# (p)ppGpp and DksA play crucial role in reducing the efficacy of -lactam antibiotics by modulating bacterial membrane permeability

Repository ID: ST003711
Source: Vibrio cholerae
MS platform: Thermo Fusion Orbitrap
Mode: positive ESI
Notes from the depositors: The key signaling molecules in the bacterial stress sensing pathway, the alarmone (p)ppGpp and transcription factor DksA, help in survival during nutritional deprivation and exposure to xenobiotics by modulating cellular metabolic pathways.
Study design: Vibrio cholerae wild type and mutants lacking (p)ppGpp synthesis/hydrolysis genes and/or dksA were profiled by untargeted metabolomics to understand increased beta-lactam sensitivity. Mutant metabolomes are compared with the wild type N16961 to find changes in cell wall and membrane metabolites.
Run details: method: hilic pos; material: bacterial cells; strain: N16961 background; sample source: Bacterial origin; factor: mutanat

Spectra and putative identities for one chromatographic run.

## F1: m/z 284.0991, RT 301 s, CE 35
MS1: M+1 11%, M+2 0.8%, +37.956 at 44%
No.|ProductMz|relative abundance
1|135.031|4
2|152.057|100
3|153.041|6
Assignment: Likely formula C10H13N5O5 ([M+H]+, ion C10H14N5O5+). Estimated probability 1.00.
Chance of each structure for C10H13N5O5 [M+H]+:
  Guanosine, Nc1nc2c(ncn2C2OC(CO)C(O)C2O)c(=O)[nH]1 (43%)
  other (57%)
Assigned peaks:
  153.041 C5H5N4O2+
  152.057 C5H6N5O+
  135.031 C5H3N4O+

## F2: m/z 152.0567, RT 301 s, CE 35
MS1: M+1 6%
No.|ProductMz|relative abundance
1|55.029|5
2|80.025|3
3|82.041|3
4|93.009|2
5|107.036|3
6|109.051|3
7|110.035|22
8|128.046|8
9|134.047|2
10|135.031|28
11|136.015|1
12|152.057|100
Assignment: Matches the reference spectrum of guanine. Formula C5H5N5O, ion [M+H]+, structure Nc1nc2nc[nH]c2c(=O)[nH]1. Possibly an in-source product of F1.
Assigned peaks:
  152.057 precursor
  135.031 C5H3N4O+ (NH3 lost)
  134.047 C5H4N5+ (H2O lost)
  110.035 C4H4N3O+ (CH2N2 lost)
  109.051 C4H5N4+ (HNCO lost)

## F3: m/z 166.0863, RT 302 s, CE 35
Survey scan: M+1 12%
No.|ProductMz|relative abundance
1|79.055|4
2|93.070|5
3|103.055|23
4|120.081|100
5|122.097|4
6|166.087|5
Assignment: [M+H]+ of Phenylalanine (C9H11NO2); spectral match. NC(Cc1ccccc1)C(=O)O.
Assigned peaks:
  166.087 precursor
  120.081 C8H10N+ phenylalanine immonium
  103.055 C8H7+ (CH5NO2 lost)
  93.070 C7H9+ (piece *Cc1ccccc1)
  79.055 C6H7+ (piece *c1ccccc1)

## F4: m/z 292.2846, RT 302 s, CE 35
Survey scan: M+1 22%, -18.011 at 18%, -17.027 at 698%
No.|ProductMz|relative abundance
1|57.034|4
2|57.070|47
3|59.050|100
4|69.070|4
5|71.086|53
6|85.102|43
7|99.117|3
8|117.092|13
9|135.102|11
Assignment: Likely formula C16H34O3 ([M+NH4]+, ion C16H38NO3+). Estimated probability 0.95.
Assigned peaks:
  135.102 C6H15O3+
  117.092 C6H13O2+
  85.102 C6H13+
  71.086 C5H11+
  59.050 C3H7O+
  57.070 C4H9+

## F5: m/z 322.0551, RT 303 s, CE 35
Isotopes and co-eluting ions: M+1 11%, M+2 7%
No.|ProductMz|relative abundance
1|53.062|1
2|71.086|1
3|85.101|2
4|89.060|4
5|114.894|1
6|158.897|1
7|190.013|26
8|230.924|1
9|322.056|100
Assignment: Likely formula C10H13N5O5 ([M+K]+, ion C10H13KN5O5+). This ion alone may not settle the call. Estimated probability 0.91.
Assigned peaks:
  322.056 precursor
  190.013 C5H5KN5O+
  89.060 C4H9O2+
  71.086 C5H11+

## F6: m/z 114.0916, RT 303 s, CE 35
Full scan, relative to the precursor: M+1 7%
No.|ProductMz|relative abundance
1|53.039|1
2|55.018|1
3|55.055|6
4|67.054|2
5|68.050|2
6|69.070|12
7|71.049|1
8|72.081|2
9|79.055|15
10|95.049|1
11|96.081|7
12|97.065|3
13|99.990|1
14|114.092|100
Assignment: Composition C6H12NO+; not identified further. Estimated probability 1.00.
Assigned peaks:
  114.092 precursor
  97.065 C6H9O+ (NH3 lost)
  96.081 C6H10N+ (H2O lost)
  79.055 C6H7+ (H2O + NH3 lost)
  72.081 C4H10N+ (C2H2O lost)
  71.049 C4H7O+ (C2H5N lost)
  69.070 C5H9+ (CH3NO lost)
  68.050 C4H6N+ (C2H6O lost)
  67.054 C5H7+ (CH5NO lost)
  55.055 C4H7+ (C2H5NO lost)
  55.018 C3H3O+ (C3H9N lost)
  53.039 C4H5+ (C2H7NO lost)

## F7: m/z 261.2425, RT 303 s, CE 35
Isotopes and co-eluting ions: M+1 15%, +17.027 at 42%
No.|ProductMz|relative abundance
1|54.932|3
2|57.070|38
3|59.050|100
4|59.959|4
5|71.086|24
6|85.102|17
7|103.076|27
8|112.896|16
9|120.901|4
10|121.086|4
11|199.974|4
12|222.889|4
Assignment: Likely formula C15H32O3 ([M+H]+, ion C15H33O3+). Estimated probability 0.97.
Chance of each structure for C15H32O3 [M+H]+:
  1-[2-(2-methoxyethoxy)ethoxy]decane, CCCCCCCCCCOCCOCCOC (45%)
  other (55%)
Assigned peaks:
  103.076 C5H11O2+
  85.102 C6H13+
  71.086 C5H11+
  59.050 C3H7O+
  57.070 C4H9+

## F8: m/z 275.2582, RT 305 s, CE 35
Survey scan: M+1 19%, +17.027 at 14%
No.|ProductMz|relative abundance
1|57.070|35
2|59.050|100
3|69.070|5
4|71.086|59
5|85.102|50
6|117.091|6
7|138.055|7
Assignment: Likely formula C16H34O3 ([M+H]+, ion C16H35O3+). Estimated probability 0.99.
Chance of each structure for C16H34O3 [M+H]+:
  1-(1-decoxypropan-2-yloxy)propan-2-ol, CCCCCCCCCCOCC(C)OCC(C)O (11%)
  CC(C)CCCC(C)CCOCC(C)OCC(C)O (in silico) (8%)
  other (81%)
Assigned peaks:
  117.091 C6H13O2+
  85.102 C6H13+
  71.086 C5H11+
  69.070 C5H9+
  59.050 C3H7O+
  57.070 C4H9+

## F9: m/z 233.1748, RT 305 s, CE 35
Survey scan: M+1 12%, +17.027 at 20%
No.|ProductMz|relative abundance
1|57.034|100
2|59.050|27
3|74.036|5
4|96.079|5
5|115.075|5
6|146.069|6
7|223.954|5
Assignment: Composition C12H25O4+; not identified further. Estimated probability 0.98.
Chance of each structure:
  C=CCOCC(C)OCC(C)OCC(C)O as [M+H]+ (5%)
  Tetrapropylene glycol, CC(O)COC(C)COC(C)COC(C)CO as [M+H-H2O]+ (5%)
  other (90%)
Assigned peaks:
  115.075 C6H11O2+
  59.050 C3H7O+
  57.034 C3H5O+

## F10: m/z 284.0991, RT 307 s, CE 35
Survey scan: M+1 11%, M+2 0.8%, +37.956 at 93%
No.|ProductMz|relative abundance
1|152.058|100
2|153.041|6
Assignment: Likely formula C10H13N5O5 ([M+H]+, ion C10H14N5O5+). Class: Purine nucleosides. Estimated probability 1.00.
Chance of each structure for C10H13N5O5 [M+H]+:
  Guanosine, Nc1nc2c(ncn2C2OC(CO)C(O)C2O)c(=O)[nH]1 (43%)
  other (57%)
Assigned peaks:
  153.041 C5H5N4O2+
  152.058 C5H6N5O+

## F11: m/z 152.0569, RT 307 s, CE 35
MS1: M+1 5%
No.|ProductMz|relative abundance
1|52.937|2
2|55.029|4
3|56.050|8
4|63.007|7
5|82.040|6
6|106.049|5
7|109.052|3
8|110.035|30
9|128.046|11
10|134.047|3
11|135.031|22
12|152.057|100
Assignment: Composition C5H6N5O+; not identified further. Estimated probability 1.00.
Assigned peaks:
  152.057 precursor
  135.031 C5H3N4O+ (NH3 lost)
  134.047 C5H4N5+ (H2O lost)
  110.035 C4H4N3O+ (CH2N2 lost)
  109.052 C4H5N4+ (HNCO lost)
  82.040 C3H4N3+ (C2H2N2O lost)
  56.050 C3H6N+ (C2N4O lost)
  55.029 C2H3N2+ (C3H3N3O lost)

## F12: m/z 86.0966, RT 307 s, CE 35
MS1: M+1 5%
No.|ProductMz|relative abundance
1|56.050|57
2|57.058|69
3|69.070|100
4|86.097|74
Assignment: Likely formula C5H11N ([M+H]+, ion C5H12N+). Estimated probability 0.91.
Chance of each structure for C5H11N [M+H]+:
  pentan-2-imine, CCCC(C)=N (6%)
  2-methylbutan-1-imine, CCC(C)C=N (6%)
  other (88%)
Assigned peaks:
  86.097 precursor
  69.070 C5H9+ (NH3 lost)
  56.050 C3H6N+ (C2H6 lost)

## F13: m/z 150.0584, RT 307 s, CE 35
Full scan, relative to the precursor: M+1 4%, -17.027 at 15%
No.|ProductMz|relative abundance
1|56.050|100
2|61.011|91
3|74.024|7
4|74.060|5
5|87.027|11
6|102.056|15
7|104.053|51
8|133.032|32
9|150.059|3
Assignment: Neutral formula C5H11NO2S ([M+H]+); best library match Methionine, SMILES CSCCC(N)C(=O)O.
Assigned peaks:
  150.059 precursor
  133.032 C5H9O2S+ (NH3 lost)
  104.053 C4H10NS+ (CH2O2 lost)
  102.056 C4H8NO2+ (CH4S lost)
  87.027 C4H7S+ (CH5NO2 lost)
  74.060 C3H8NO+ (C2H4OS lost)
  74.024 C2H4NO2+ (C3H8S lost)
  61.011 C2H5S+ (C3H7NO2 lost)
  56.050 C3H6N+ (C2H6O2S lost)

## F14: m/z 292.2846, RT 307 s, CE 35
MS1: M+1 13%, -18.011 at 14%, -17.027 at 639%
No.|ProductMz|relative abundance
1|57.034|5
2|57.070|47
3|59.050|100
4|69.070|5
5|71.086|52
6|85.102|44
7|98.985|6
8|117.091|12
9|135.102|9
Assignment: Likely formula C16H34O3 ([M+NH4]+, ion C16H38NO3+). Estimated probability 0.95.
Assigned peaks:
  135.102 C6H15O3+
  117.091 C6H13O2+
  85.102 C6H13+
  71.086 C5H11+
  69.070 C5H9+
  59.050 C3H7O+
  57.070 C4H9+
  57.034 C3H5O+

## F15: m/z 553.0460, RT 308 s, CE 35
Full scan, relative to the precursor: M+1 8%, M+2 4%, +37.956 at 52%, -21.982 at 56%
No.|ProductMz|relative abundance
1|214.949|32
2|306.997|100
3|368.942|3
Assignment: Unknown.

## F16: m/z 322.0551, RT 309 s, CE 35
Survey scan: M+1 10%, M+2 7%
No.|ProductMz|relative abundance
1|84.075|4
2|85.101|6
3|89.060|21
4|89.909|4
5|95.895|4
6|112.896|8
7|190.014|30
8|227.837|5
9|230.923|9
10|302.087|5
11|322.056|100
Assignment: Likely formula C10H13N5O5 ([M+K]+, ion C10H13KN5O5+). This ion alone may not settle the call. Estimated probability 0.91.
Assigned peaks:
  322.056 precursor
  190.014 C5H5KN5O+
  89.060 C4H9O2+

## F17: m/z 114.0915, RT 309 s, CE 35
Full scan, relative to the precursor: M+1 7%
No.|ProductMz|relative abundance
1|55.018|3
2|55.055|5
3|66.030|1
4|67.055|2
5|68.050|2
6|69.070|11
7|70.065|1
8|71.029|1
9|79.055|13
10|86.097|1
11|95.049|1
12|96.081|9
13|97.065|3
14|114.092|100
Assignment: Composition C6H12NO+; not identified further. Estimated probability 1.00.
Assigned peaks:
  114.092 precursor
  97.065 C6H9O+ (NH3 lost)
  96.081 C6H10N+ (H2O lost)
  86.097 C5H12N+ (CO lost)
  79.055 C6H7+ (H2O + NH3 lost)
  70.065 C4H8N+ (C2H4O lost)
  69.070 C5H9+ (CH3NO lost)
  68.050 C4H6N+ (C2H6O lost)
  67.055 C5H7+ (CH5NO lost)
  55.055 C4H7+ (C2H5NO lost)
  55.018 C3H3O+ (C3H9N lost)

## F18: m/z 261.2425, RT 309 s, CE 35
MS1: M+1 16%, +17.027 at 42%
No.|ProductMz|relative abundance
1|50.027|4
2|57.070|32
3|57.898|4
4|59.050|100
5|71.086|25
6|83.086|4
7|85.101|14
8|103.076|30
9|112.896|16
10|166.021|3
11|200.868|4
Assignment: Likely formula C15H32O3 ([M+H]+, ion C15H33O3+). Estimated probability 0.97.
Chance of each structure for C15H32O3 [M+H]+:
  1-[2-(2-methoxyethoxy)ethoxy]decane, CCCCCCCCCCOCCOCCOC (45%)
  other (55%)
Assigned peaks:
  103.076 C5H11O2+
  85.101 C6H13+
  83.086 C6H11+
  71.086 C5H11+
  59.050 C3H7O+
  57.070 C4H9+

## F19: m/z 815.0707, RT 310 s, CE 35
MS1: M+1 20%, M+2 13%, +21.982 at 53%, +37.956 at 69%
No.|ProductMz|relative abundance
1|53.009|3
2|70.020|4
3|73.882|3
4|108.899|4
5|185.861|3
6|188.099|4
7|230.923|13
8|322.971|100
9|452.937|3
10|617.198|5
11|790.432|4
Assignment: Unassigned.

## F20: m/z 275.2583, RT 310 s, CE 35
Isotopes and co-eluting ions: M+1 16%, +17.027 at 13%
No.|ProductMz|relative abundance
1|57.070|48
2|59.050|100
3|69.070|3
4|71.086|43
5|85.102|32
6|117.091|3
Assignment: Likely formula C16H34O3 ([M+H]+, ion C16H35O3+). Estimated probability 0.99.
Chance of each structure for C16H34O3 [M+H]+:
  1-(1-decoxypropan-2-yloxy)propan-2-ol, CCCCCCCCCCOCC(C)OCC(C)O (11%)
  CC(C)CCCC(C)CCOCC(C)OCC(C)O (in silico) (8%)
  other (81%)
Assigned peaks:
  85.102 C6H13+
  71.086 C5H11+
  59.050 C3H7O+
  57.070 C4H9+
